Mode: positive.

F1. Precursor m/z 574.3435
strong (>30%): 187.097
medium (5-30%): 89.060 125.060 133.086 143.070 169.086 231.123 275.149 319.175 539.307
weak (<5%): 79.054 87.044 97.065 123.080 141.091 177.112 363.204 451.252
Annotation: Likely formula C25H48O13 ([M+NH4]+, ion C25H52NO13+). Confidence 0.96. Elutes at 5.7 min.
Peak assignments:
- 89.060 C4H9O2+
- 125.060 C7H9O2+
- 133.086 C6H13O3+
- 141.091 C8H13O2+
- 143.070 C7H11O3+
- 169.086 C9H13O3+
- 177.112 C8H17O4+
- 187.097 C9H15O4+
- 231.123 C11H19O5+
- 275.149 C13H23O6+
- 539.307 C25H47O12+ (loss of H2O + NH3)
Candidates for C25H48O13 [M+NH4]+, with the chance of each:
- O=C(O)CCCCCC(=O)OCCOCCOCCOCCOCCOCCOCCOCCOCCO (in silico) (19%)
- other (81%)

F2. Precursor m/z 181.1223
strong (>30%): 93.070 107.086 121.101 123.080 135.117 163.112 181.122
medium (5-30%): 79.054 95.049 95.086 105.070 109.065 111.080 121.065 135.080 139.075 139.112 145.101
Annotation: Composition C11H17O2+; not identified further. Possibly formed in the source. Confidence 1.00. Elutes at 5.7 min.
Peak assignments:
- 79.054 C6H7+ (loss of C5H10O2)
- 93.070 C7H9+ (loss of C4H8O2)
- 95.049 C6H7O+ (loss of C5H10O)
- 95.086 C7H11+ (loss of C4H6O2)
- 105.070 C8H9+ (loss of C3H8O2)
- 107.086 C8H11+ (loss of C3H6O2)
- 109.065 C7H9O+ (loss of C4H8O)
- 111.080 C7H11O+ (loss of C4H6O)
- 121.065 C8H9O+ (loss of C3H8O)
- 121.101 C9H13+ (loss of C2H4O2)
- 123.080 C8H11O+ (loss of C3H6O)
- 135.080 C9H11O+ (loss of C2H6O)
- 135.117 C10H15+ (loss of CH2O2)
- 139.075 C8H11O2+ (loss of C3H6)
- 139.112 C9H15O+ (loss of C2H2O)
- 145.101 C11H13+ (loss of 2 H2O)
- 163.112 C11H15O+ (loss of H2O)
- 181.122 C11H17O2+ (precursor)

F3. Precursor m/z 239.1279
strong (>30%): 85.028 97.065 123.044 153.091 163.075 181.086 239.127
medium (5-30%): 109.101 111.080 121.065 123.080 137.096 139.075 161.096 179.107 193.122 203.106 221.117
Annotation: Composition C13H19O4+; not identified further. Confidence 0.99. Elutes at 5.7 min.
Peak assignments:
- 85.028 C4H5O2+ (loss of C9H14O2)
- 97.065 C6H9O+ (loss of C7H10O3)
- 109.101 C8H13+ (loss of C5H6O4)
- 111.080 C7H11O+ (loss of C6H8O3)
- 121.065 C8H9O+ (loss of C5H10O3)
- 123.044 C7H7O2+ (loss of C6H12O2)
- 123.080 C8H11O+ (loss of C5H8O3)
- 137.096 C9H13O+ (loss of C4H6O3)
- 139.075 C8H11O2+ (loss of C5H8O2)
- 153.091 C9H13O2+ (loss of C4H6O2)
- 161.096 C11H13O+ (loss of C2H6O3)
- 163.075 C10H11O2+ (loss of C3H8O2)
- 179.107 C11H15O2+ (loss of C2H4O2)
- 181.086 C10H13O3+ (loss of C3H6O)
- 193.122 C12H17O2+ (loss of CH2O2)
- 203.106 C13H15O2+ (loss of 2 H2O)
- 221.117 C13H17O3+ (loss of H2O)
- 239.127 C13H19O4+ (precursor)

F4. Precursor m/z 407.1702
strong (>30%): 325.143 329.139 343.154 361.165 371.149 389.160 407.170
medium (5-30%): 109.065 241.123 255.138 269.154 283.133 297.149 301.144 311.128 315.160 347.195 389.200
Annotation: Likely formula C21H26O8 ([M+H]+, ion C21H27O8+). Confidence 0.75. Elutes at 5.8 min.
Peak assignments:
- 109.065 C7H9O+
- 241.123 C16H17O2+ (loss of C5H10O6)
- 255.138 C17H19O2+ (loss of C4H8O6)
- 269.154 C18H21O2+ (loss of C3H6O6)
- 283.133 C18H19O3+ (loss of C3H8O5)
- 297.149 C19H21O3+ (loss of C2H6O5)
- 301.144 C18H21O4+ (loss of C3H6O4)
- 311.128 C19H19O4+ (loss of C2H8O4)
- 315.160 C19H23O4+ (loss of C2H4O4)
- 325.143 C20H21O4+ (loss of CH6O4)
- 329.139 C19H21O5+ (loss of C2H6O3)
- 343.154 C20H23O5+ (loss of CH2O2 + H2O)
- 361.165 C20H25O6+ (loss of CH2O2)
- 371.149 C21H23O6+ (loss of 2 H2O)
- 389.160 C21H25O7+ (loss of H2O)
- 407.170 C21H27O8+ (precursor)

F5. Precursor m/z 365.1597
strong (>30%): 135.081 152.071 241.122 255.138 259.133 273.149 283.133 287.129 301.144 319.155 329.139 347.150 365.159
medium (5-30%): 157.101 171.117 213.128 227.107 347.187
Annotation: Likely formula C19H24O7 ([M+H]+, ion C19H25O7+). Confidence 0.94. Elutes at 5.8 min.
Peak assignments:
- 135.081 C9H11O+
- 157.101 C12H13+
- 171.117 C13H15+ (loss of C6H10O7)
- 213.128 C15H17O+ (loss of C4H8O6)
- 227.107 C15H15O2+ (loss of C4H10O5)
- 241.122 C16H17O2+ (loss of C3H8O5)
- 255.138 C17H19O2+ (loss of C2H6O5)
- 259.133 C16H19O3+ (loss of C3H6O4)
- 273.149 C17H21O3+ (loss of C2H4O4)
- 283.133 C18H19O3+ (loss of CH6O4)
- 287.129 C17H19O4+ (loss of C2H6O3)
- 301.144 C18H21O4+ (loss of CH2O2 + H2O)
- 319.155 C18H23O5+ (loss of CH2O2)
- 329.139 C19H21O5+ (loss of 2 H2O)
- 347.150 C19H23O6+ (loss of H2O)
- 365.159 C19H25O7+ (precursor)

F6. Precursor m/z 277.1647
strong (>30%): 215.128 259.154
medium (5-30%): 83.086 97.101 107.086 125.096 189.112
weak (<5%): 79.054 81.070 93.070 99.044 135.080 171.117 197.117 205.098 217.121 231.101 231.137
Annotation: Likely formula C13H24O6 ([M+H]+, ion C13H25O6+). Confidence 0.98. Elutes at 5.8 min.
Peak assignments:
- 83.086 C6H11+ (loss of C7H14O6)
- 97.101 C7H13+ (loss of C6H12O6)
- 107.086 C8H11+ (loss of C5H14O6)
- 125.096 C8H13O+ (loss of C5H12O5)
- 189.112 C9H17O4+ (loss of C4H8O2)
- 215.128 C11H19O4+ (loss of C2H6O2)
- 259.154 C13H23O5+ (loss of H2O)
Candidates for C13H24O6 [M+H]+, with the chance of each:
- bis(2-hydroxyethyl) nonanedioate, O=C(CCCCCCCC(=O)OCCO)OCCO (48%)
- 9-[2-(2-hydroxyethoxy)ethoxy]-9-oxononanoic acid, O=C(O)CCCCCCCC(=O)OCCOCCO (10%)
- other (42%)

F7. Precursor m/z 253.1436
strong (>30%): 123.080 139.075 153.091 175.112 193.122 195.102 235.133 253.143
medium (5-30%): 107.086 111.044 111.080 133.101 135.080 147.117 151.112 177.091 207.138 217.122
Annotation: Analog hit: artemisinin | CC1CCC2C(C)C(=O)OC3OC4(C)CCC1C32OO4 | [M+H-H2O]+ | delta -12.0000 | -C. 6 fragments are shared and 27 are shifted. Ion formula C14H21O4+. The link is tentative. Elutes at 5.8 min.
Peak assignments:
- 107.086 C8H11+ (loss of C6H10O4)
- 111.080 C7H11O+ (loss of C7H10O3)
- 123.080 C8H11O+ (loss of C6H10O3)
- 133.101 C10H13+ (loss of C4H8O4)
- 135.080 C9H11O+ (loss of C5H10O3)
- 139.075 C8H11O2+ (loss of C6H10O2)
- 147.117 C11H15+ (loss of C3H6O4)
- 151.112 C10H15O+ (loss of C4H6O3)
- 153.091 C9H13O2+ (loss of C5H8O2)
- 175.112 C12H15O+ (loss of C2H6O3)
- 177.091 C11H13O2+ (loss of C3H8O2)
- 193.122 C12H17O2+ (loss of C2H4O2)
- 195.102 C11H15O3+ (loss of C3H6O)
- 207.138 C13H19O2+ (loss of CH2O2)
- 217.122 C14H17O2+ (loss of 2 H2O)
- 235.133 C14H19O3+ (loss of H2O)
- 253.143 C14H21O4+ (precursor)

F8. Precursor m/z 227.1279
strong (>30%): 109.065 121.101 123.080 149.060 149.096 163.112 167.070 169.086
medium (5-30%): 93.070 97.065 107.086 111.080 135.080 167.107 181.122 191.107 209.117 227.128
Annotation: Composition C12H19O4+; not identified further. Confidence 1.00. Elutes at 5.8 min.
Peak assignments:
- 93.070 C7H9+ (loss of C5H10O4)
- 97.065 C6H9O+ (loss of C6H10O3)
- 107.086 C8H11+ (loss of C4H8O4)
- 109.065 C7H9O+ (loss of C5H10O3)
- 111.080 C7H11O+ (loss of C5H8O3)
- 121.101 C9H13+ (loss of C3H6O4)
- 123.080 C8H11O+ (loss of C4H8O3)
- 135.080 C9H11O+ (loss of C3H8O3)
- 149.060 C9H9O2+ (loss of C3H10O2)
- 149.096 C10H13O+ (loss of C2H6O3)
- 163.112 C11H15O+ (loss of CH2O2 + H2O)
- 167.070 C9H11O3+ (loss of C3H8O)
- 167.107 C10H15O2+ (loss of C2H4O2)
- 169.086 C9H13O3+ (loss of C3H6O)
- 181.122 C11H17O2+ (loss of CH2O2)
- 191.107 C12H15O2+ (loss of 2 H2O)
- 209.117 C12H17O3+ (loss of H2O)
- 227.128 C12H19O4+ (precursor)

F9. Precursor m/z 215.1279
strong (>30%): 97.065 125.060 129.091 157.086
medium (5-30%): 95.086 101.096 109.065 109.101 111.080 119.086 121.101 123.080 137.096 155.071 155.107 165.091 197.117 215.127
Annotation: Composition C11H19O4+; not identified further. This ion alone may not settle the call. Confidence 0.98. Elutes at 5.9 min.
Peak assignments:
- 95.086 C7H11+ (loss of C4H8O4)
- 97.065 C6H9O+ (loss of C5H10O3)
- 101.096 C6H13O+ (loss of C5H6O3)
- 109.065 C7H9O+ (loss of C4H10O3)
- 109.101 C8H13+ (loss of C3H6O4)
- 111.080 C7H11O+ (loss of C4H8O3)
- 119.086 C9H11+ (loss of C2H8O4)
- 121.101 C9H13+ (loss of C2H6O4)
- 123.080 C8H11O+ (loss of C3H8O3)
- 125.060 C7H9O2+ (loss of C4H10O2)
- 129.091 C7H13O2+ (loss of C4H6O2)
- 137.096 C9H13O+ (loss of C2H6O3)
- 155.071 C8H11O3+ (loss of C3H8O)
- 155.107 C9H15O2+ (loss of C2H4O2)
- 157.086 C8H13O3+ (loss of C3H6O)
- 165.091 C10H13O2+ (loss of CH6O2)
- 197.117 C11H17O3+ (loss of H2O)
- 215.127 C11H19O4+ (precursor)

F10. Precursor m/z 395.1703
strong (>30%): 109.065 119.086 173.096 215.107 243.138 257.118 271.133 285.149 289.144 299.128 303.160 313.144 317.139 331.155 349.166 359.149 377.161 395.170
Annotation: Likely formula C20H26O8 ([M+H]+, ion C20H27O8+). Likely class: Prenol lipids. Confidence 0.93. Elutes at 5.9 min.
Peak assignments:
- 109.065 C7H9O+
- 119.086 C9H11+
- 173.096 C12H13O+
- 215.107 C14H15O2+ (loss of C6H12O6)
- 243.138 C16H19O2+ (loss of C4H8O6)
- 257.118 C16H17O3+ (loss of C4H10O5)
- 271.133 C17H19O3+ (loss of C3H8O5)
- 285.149 C18H21O3+ (loss of C2H6O5)
- 289.144 C17H21O4+ (loss of C3H6O4)
- 299.128 C18H19O4+ (loss of C2H8O4)
- 303.160 C18H23O4+ (loss of C2H4O4)
- 313.144 C19H21O4+ (loss of CH6O4)
- 317.139 C18H21O5+ (loss of C2H6O3)
- 331.155 C19H23O5+ (loss of CH2O2 + H2O)
- 349.166 C19H25O6+ (loss of CH2O2)
- 359.149 C20H23O6+ (loss of 2 H2O)
- 377.161 C20H25O7+ (loss of H2O)
- 395.170 C20H27O8+ (precursor)

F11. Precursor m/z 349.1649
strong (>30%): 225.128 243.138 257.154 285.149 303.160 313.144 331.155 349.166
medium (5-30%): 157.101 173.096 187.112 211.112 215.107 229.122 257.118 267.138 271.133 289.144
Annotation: Composition C19H25O6+; not identified further. Confidence 1.00. Elutes at 5.9 min.
Peak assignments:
- 157.101 C12H13+ (loss of C7H12O6)
- 173.096 C12H13O+ (loss of C7H12O5)
- 187.112 C13H15O+ (loss of C6H10O5)
- 211.112 C15H15O+ (loss of C4H10O5)
- 215.107 C14H15O2+ (loss of C5H10O4)
- 225.128 C16H17O+ (loss of C3H8O5)
- 229.122 C15H17O2+ (loss of C4H8O4)
- 243.138 C16H19O2+ (loss of C3H6O4)
- 257.118 C16H17O3+ (loss of C3H8O3)
- 257.154 C17H21O2+ (loss of C2H4O4)
- 267.138 C18H19O2+ (loss of CH6O4)
- 271.133 C17H19O3+ (loss of C2H6O3)
- 285.149 C18H21O3+ (loss of CH2O2 + H2O)
- 289.144 C17H21O4+ (loss of C2H4O2)
- 303.160 C18H23O4+ (loss of CH2O2)
- 313.144 C19H21O4+ (loss of 2 H2O)
- 331.155 C19H23O5+ (loss of H2O)
- 349.166 C19H25O6+ (precursor)

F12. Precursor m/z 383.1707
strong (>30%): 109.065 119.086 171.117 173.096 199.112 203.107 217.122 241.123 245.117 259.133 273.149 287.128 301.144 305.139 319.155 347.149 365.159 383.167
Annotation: Unassigned. Elutes at 5.9 min.

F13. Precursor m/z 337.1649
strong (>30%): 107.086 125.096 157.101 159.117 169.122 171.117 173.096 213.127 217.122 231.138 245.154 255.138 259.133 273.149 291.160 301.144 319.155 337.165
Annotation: Composition C18H25O6+; not identified further. Confidence 1.00. Elutes at 5.9 min.
Peak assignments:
- 107.086 C8H11+
- 125.096 C8H13O+
- 157.101 C12H13+ (loss of C6H12O6)
- 159.117 C12H15+ (loss of C6H10O6)
- 169.122 C10H17O2+ (loss of C8H8O4)
- 171.117 C13H15+ (loss of C5H10O6)
- 173.096 C12H13O+ (loss of C6H12O5)
- 213.127 C15H17O+ (loss of C3H8O5)
- 217.122 C14H17O2+ (loss of C4H8O4)
- 231.138 C15H19O2+ (loss of C3H6O4)
- 245.154 C16H21O2+ (loss of C2H4O4)
- 255.138 C17H19O2+ (loss of CH6O4)
- 259.133 C16H19O3+ (loss of C2H6O3)
- 273.149 C17H21O3+ (loss of CH2O2 + H2O)
- 291.160 C17H23O4+ (loss of CH2O2)
- 301.144 C18H21O4+ (loss of 2 H2O)
- 319.155 C18H23O5+ (loss of H2O)
- 337.165 C18H25O6+ (precursor)

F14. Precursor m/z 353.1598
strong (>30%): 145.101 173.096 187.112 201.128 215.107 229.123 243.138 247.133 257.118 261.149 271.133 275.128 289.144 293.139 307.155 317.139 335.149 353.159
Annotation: Likely formula C18H24O7 ([M+H]+, ion C18H25O7+). Confidence 0.96. Elutes at 5.9 min.
Peak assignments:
- 145.101 C11H13+
- 173.096 C12H13O+ (loss of C6H12O6)
- 187.112 C13H15O+ (loss of C5H10O6)
- 201.128 C14H17O+ (loss of C4H8O6)
- 215.107 C14H15O2+ (loss of C4H10O5)
- 229.123 C15H17O2+ (loss of C3H8O5)
- 243.138 C16H19O2+ (loss of C2H6O5)
- 247.133 C15H19O3+ (loss of C3H6O4)
- 257.118 C16H17O3+ (loss of C2H8O4)
- 261.149 C16H21O3+ (loss of C2H4O4)
- 271.133 C17H19O3+ (loss of CH6O4)
- 275.128 C16H19O4+ (loss of C2H6O3)
- 289.144 C17H21O4+ (loss of CH2O2 + H2O)
- 293.139 C16H21O5+ (loss of C2H4O2)
- 307.155 C17H23O5+ (loss of CH2O2)
- 317.139 C18H21O5+ (loss of 2 H2O)
- 335.149 C18H23O6+ (loss of H2O)
- 353.159 C18H25O7+ (precursor)

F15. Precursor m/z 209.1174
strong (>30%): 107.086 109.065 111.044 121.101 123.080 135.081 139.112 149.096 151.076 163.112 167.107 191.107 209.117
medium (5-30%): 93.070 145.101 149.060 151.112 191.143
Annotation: Composition C12H17O3+; not identified further. Confidence 1.00. Elutes at 5.9 min.
Peak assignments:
- 93.070 C7H9+ (loss of C5H8O3)
- 107.086 C8H11+ (loss of C4H6O3)
- 109.065 C7H9O+ (loss of C5H8O2)
- 111.044 C6H7O2+ (loss of C6H10O)
- 121.101 C9H13+ (loss of C3H4O3)
- 123.080 C8H11O+ (loss of C4H6O2)
- 135.081 C9H11O+ (loss of C3H6O2)
- 139.112 C9H15O+ (loss of C3H2O2)
- 145.101 C11H13+ (loss of CH2O2 + H2O)
- 149.060 C9H9O2+ (loss of C3H8O)
- 149.096 C10H13O+ (loss of C2H4O2)
- 151.076 C9H11O2+ (loss of C3H6O)
- 151.112 C10H15O+ (loss of C2H2O2)
- 163.112 C11H15O+ (loss of CH2O2)
- 167.107 C10H15O2+ (loss of C2H2O)
- 191.107 C12H15O2+ (loss of H2O)
- 209.117 C12H17O3+ (precursor)

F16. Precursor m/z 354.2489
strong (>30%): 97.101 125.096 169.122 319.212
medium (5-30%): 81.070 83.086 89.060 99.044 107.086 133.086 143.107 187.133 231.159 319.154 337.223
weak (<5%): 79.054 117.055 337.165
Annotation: Likely formula C16H32O7 ([M+NH4]+, ion C16H36NO7+). Confidence 1.00. Elutes at 5.9 min.
Peak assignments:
- 79.054 C6H7+
- 81.070 C6H9+
- 83.086 C6H11+
- 89.060 C4H9O2+
- 97.101 C7H13+
- 99.044 C5H7O2+
- 107.086 C8H11+
- 117.055 C5H9O3+
- 125.096 C8H13O+
- 133.086 C6H13O3+
- 143.107 C8H15O2+
- 169.122 C10H17O2+ (loss of C6H19NO5)
- 187.133 C10H19O3+ (loss of C6H17NO4)
- 319.212 C16H31O6+ (loss of H2O + NH3)
- 337.223 C16H33O7+ (loss of NH3)

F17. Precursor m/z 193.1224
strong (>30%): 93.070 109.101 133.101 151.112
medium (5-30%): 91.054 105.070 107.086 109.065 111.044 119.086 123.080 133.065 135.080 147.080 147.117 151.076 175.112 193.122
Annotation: Composition C12H17O2+; not identified further. Confidence 1.00. Elutes at 5.9 min.
Peak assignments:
- 91.054 C7H7+ (loss of C5H10O2)
- 93.070 C7H9+ (loss of C5H8O2)
- 105.070 C8H9+ (loss of C4H8O2)
- 107.086 C8H11+ (loss of C4H6O2)
- 109.065 C7H9O+ (loss of C5H8O)
- 109.101 C8H13+ (loss of C4H4O2)
- 111.044 C6H7O2+ (loss of C6H10)
- 119.086 C9H11+ (loss of C3H6O2)
- 123.080 C8H11O+ (loss of C4H6O)
- 133.065 C9H9O+ (loss of C3H8O)
- 133.101 C10H13+ (loss of C2H4O2)
- 135.080 C9H11O+ (loss of C3H6O)
- 147.080 C10H11O+ (loss of C2H6O)
- 147.117 C11H15+ (loss of CH2O2)
- 151.076 C9H11O2+ (loss of C3H6)
- 151.112 C10H15O+ (loss of C2H2O)
- 175.112 C12H15O+ (loss of H2O)
- 193.122 C12H17O2+ (precursor)

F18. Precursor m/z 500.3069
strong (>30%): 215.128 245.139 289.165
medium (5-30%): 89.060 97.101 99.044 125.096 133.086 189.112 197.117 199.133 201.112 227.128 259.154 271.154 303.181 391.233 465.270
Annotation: Likely formula C22H42O11 ([M+NH4]+, ion C22H46NO11+). Confidence 0.97. Elutes at 5.9 min.
Peak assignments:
- 89.060 C4H9O2+
- 97.101 C7H13+
- 99.044 C5H7O2+
- 125.096 C8H13O+
- 133.086 C6H13O3+
- 189.112 C9H17O4+
- 197.117 C11H17O3+
- 199.133 C11H19O3+
- 201.112 C10H17O4+
- 215.128 C11H19O4+
- 227.128 C12H19O4+
- 245.139 C12H21O5+
- 259.154 C13H23O5+
- 271.154 C14H23O5+
- 391.233 C19H35O8+ (loss of C3H11NO3)
- 465.270 C22H41O10+ (loss of H2O + NH3)

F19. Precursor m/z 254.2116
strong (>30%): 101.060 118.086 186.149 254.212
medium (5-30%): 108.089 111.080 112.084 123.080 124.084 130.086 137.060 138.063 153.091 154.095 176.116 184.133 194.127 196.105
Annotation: Composition C15H28NO2+; not identified further. Confidence 0.99. Elutes at 6.0 min.
Peak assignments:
- 101.060 C5H9O2+ (loss of C10H19N)
- 111.080 C7H11O+ (loss of C8H17NO)
- 118.086 C5H12NO2+ (loss of C10H16)
- 123.080 C8H11O+ (loss of C7H17NO)
- 130.086 C6H12NO2+ (loss of C9H16)
- 137.060 C8H9O2+ (loss of C7H19N)
- 153.091 C9H13O2+ (loss of C6H15N)
- 184.133 C10H18NO2+ (loss of C5H10)
- 186.149 C10H20NO2+ (loss of C5H8)
- 254.212 C15H28NO2+ (precursor)

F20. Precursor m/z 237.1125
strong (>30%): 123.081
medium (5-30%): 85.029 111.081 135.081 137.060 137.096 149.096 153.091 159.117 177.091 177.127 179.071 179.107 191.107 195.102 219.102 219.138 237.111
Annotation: Composition C13H17O4+; not identified further. Confidence 1.00. Elutes at 6.0 min.
Peak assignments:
- 85.029 C4H5O2+ (loss of C9H12O2)
- 111.081 C7H11O+ (loss of C6H6O3)
- 123.081 C8H11O+ (loss of C5H6O3)
- 135.081 C9H11O+ (loss of C4H6O3)
- 137.060 C8H9O2+ (loss of C5H8O2)
- 137.096 C9H13O+ (loss of C4H4O3)
- 149.096 C10H13O+ (loss of C3H4O3)
- 153.091 C9H13O2+ (loss of C4H4O2)
- 159.117 C12H15+ (loss of CH2O4)
- 177.091 C11H13O2+ (loss of C2H4O2)
- 179.071 C10H11O3+ (loss of C3H6O)
- 179.107 C11H15O2+ (loss of C2H2O2)
- 191.107 C12H15O2+ (loss of CH2O2)
- 195.102 C11H15O3+ (loss of C2H2O)
- 219.102 C13H15O3+ (loss of H2O)
- 237.111 C13H17O4+ (precursor)

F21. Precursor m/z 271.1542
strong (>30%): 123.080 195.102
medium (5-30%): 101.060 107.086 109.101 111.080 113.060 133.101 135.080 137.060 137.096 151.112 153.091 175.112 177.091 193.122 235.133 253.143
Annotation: Composition C14H23O5+; not identified further. Confidence 0.93. Elutes at 6.0 min.
Peak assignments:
- 101.060 C5H9O2+ (loss of C9H14O3)
- 107.086 C8H11+ (loss of C6H12O5)
- 109.101 C8H13+ (loss of C6H10O5)
- 111.080 C7H11O+ (loss of C7H12O4)
- 113.060 C6H9O2+ (loss of C8H14O3)
- 123.080 C8H11O+ (loss of C6H12O4)
- 133.101 C10H13+ (loss of C4H10O5)
- 135.080 C9H11O+ (loss of C5H12O4)
- 137.060 C8H9O2+ (loss of C6H14O3)
- 137.096 C9H13O+ (loss of C5H10O4)
- 151.112 C10H15O+ (loss of C4H8O4)
- 153.091 C9H13O2+ (loss of C5H10O3)
- 175.112 C12H15O+ (loss of C2H8O4)
- 177.091 C11H13O2+ (loss of C3H10O3)
- 193.122 C12H17O2+ (loss of C2H6O3)
- 195.102 C11H15O3+ (loss of C3H8O2)
- 235.133 C14H19O3+ (loss of 2 H2O)
- 253.143 C14H21O4+ (loss of H2O)

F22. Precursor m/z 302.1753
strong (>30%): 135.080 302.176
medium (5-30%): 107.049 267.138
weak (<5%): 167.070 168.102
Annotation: Composition C18H24NO3+; not identified further. Confidence 1.00. Elutes at 6.0 min.
Peak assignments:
- 107.049 C7H7O+ (loss of C11H17NO2)
- 135.080 C9H11O+ (loss of C9H13NO2)
- 267.138 C18H19O2+ (loss of H2O + NH3)
- 302.176 C18H24NO3+ (precursor)

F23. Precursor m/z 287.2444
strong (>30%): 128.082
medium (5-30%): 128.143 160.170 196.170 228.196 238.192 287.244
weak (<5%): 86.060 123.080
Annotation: Likely formula C14H30N4O2 ([M+H]+, ion C14H31N4O2+). Confidence 0.74. Elutes at 6.1 min.
Peak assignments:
- 128.082 C5H10N3O+ (loss of C9H21NO)
- 128.143 C8H18N+ (loss of C6H13N3O2)
- 160.170 C9H22NO+ (loss of C5H9N3O)
- 196.170 C12H22NO+ (loss of C2H9N3O)
- 228.196 C13H26NO2+ (loss of CH5N3)
- 238.192 C13H24N3O+ (loss of CH7NO)
- 287.244 C14H31N4O2+ (precursor)

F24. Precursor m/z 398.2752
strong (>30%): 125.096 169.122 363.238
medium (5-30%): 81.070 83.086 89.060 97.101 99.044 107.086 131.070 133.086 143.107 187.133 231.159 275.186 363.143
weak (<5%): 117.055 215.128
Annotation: Likely formula C18H36O8 ([M+NH4]+, ion C18H40NO8+). Confidence 0.99. Elutes at 6.1 min.
Peak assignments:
- 81.070 C6H9+
- 83.086 C6H11+
- 89.060 C4H9O2+
- 97.101 C7H13+
- 99.044 C5H7O2+
- 107.086 C8H11+
- 117.055 C5H9O3+
- 125.096 C8H13O+
- 131.070 C6H11O3+
- 133.086 C6H13O3+
- 143.107 C8H15O2+
- 169.122 C10H17O2+
- 187.133 C10H19O3+
- 215.128 C11H19O4+ (loss of C7H21NO4)
- 363.238 C18H35O7+ (loss of H2O + NH3)

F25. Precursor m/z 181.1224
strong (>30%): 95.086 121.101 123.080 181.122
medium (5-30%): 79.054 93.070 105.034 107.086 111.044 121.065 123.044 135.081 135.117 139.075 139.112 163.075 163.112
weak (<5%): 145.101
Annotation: Composition C11H17O2+; not identified further. Confidence 1.00. Elutes at 6.1 min.
Peak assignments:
- 79.054 C6H7+ (loss of C5H10O2)
- 93.070 C7H9+ (loss of C4H8O2)
- 95.086 C7H11+ (loss of C4H6O2)
- 107.086 C8H11+ (loss of C3H6O2)
- 111.044 C6H7O2+ (loss of C5H10)
- 121.065 C8H9O+ (loss of C3H8O)
- 121.101 C9H13+ (loss of C2H4O2)
- 123.044 C7H7O2+ (loss of C4H10)
- 123.080 C8H11O+ (loss of C3H6O)
- 135.081 C9H11O+ (loss of C2H6O)
- 135.117 C10H15+ (loss of CH2O2)
- 139.075 C8H11O2+ (loss of C3H6)
- 139.112 C9H15O+ (loss of C2H2O)
- 145.101 C11H13+ (loss of 2 H2O)
- 163.112 C11H15O+ (loss of H2O)
- 181.122 C11H17O2+ (precursor)

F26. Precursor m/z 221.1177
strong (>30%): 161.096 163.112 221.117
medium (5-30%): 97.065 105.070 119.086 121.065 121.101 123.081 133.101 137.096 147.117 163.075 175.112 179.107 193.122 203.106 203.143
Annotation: Composition C13H17O3+; not identified further. Confidence 1.00. Elutes at 6.1 min.
Peak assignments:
- 97.065 C6H9O+ (loss of C7H8O2)
- 105.070 C8H9+ (loss of C5H8O3)
- 119.086 C9H11+ (loss of C4H6O3)
- 121.065 C8H9O+ (loss of C5H8O2)
- 121.101 C9H13+ (loss of C4H4O3)
- 123.081 C8H11O+ (loss of C5H6O2)
- 133.101 C10H13+ (loss of C3H4O3)
- 137.096 C9H13O+ (loss of C4H4O2)
- 147.117 C11H15+ (loss of C2H2O3)
- 161.096 C11H13O+ (loss of C2H4O2)
- 163.075 C10H11O2+ (loss of C3H6O)
- 163.112 C11H15O+ (loss of C2H2O2)
- 175.112 C12H15O+ (loss of CH2O2)
- 179.107 C11H15O2+ (loss of C2H2O)
- 193.122 C12H17O2+ (loss of CO)
- 203.106 C13H15O2+ (loss of H2O)
- 221.117 C13H17O3+ (precursor)

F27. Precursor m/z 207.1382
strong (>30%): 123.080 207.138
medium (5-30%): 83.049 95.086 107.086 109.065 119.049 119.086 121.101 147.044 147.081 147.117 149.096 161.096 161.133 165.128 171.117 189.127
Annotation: Composition C13H19O2+; not identified further. Confidence 1.00. Elutes at 6.2 min.
Peak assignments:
- 83.049 C5H7O+ (loss of C8H12O)
- 95.086 C7H11+ (loss of C6H8O2)
- 107.086 C8H11+ (loss of C5H8O2)
- 109.065 C7H9O+ (loss of C6H10O)
- 119.049 C8H7O+ (loss of C5H12O)
- 119.086 C9H11+ (loss of C4H8O2)
- 121.101 C9H13+ (loss of C4H6O2)
- 123.080 C8H11O+ (loss of C5H8O)
- 147.081 C10H11O+ (loss of C3H8O)
- 147.117 C11H15+ (loss of C2H4O2)
- 149.096 C10H13O+ (loss of C3H6O)
- 161.096 C11H13O+ (loss of C2H6O)
- 161.133 C12H17+ (loss of CH2O2)
- 165.128 C11H17O+ (loss of C2H2O)
- 171.117 C13H15+ (loss of 2 H2O)
- 189.127 C13H17O+ (loss of H2O)
- 207.138 C13H19O2+ (precursor)

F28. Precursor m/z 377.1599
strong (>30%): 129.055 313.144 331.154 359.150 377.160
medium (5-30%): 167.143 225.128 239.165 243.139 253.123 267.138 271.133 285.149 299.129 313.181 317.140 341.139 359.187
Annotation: Composition C20H25O7+; not identified further. Confidence 1.00. Elutes at 6.2 min.
Peak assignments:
- 129.055 C6H9O3+
- 167.143 C11H19O+
- 225.128 C16H17O+ (loss of C4H8O6)
- 243.139 C16H19O2+ (loss of C4H6O5)
- 253.123 C17H17O2+ (loss of C3H8O5)
- 267.138 C18H19O2+ (loss of C2H6O5)
- 271.133 C17H19O3+ (loss of C3H6O4)
- 285.149 C18H21O3+ (loss of C2H4O4)
- 299.129 C18H19O4+ (loss of C2H6O3)
- 313.144 C19H21O4+ (loss of CH2O2 + H2O)
- 331.154 C19H23O5+ (loss of CH2O2)
- 341.139 C20H21O5+ (loss of 2 H2O)
- 359.150 C20H23O6+ (loss of H2O)
- 377.160 C20H25O7+ (precursor)

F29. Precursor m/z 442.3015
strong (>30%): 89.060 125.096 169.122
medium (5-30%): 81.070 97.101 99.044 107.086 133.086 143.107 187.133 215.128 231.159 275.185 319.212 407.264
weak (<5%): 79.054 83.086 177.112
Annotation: Likely formula C20H40O9 ([M+NH4]+, ion C20H44NO9+). Confidence 0.99. Elutes at 6.2 min.
Peak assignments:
- 81.070 C6H9+
- 83.086 C6H11+
- 89.060 C4H9O2+
- 97.101 C7H13+
- 99.044 C5H7O2+
- 107.086 C8H11+
- 125.096 C8H13O+
- 133.086 C6H13O3+
- 143.107 C8H15O2+
- 169.122 C10H17O2+
- 177.112 C8H17O4+
- 187.133 C10H19O3+
- 215.128 C11H19O4+
- 231.159 C12H23O4+
- 407.264 C20H39O8+ (loss of H2O + NH3)

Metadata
Source given for the study: environmental samples
Mass spectrometer: Q Exactive
Preparation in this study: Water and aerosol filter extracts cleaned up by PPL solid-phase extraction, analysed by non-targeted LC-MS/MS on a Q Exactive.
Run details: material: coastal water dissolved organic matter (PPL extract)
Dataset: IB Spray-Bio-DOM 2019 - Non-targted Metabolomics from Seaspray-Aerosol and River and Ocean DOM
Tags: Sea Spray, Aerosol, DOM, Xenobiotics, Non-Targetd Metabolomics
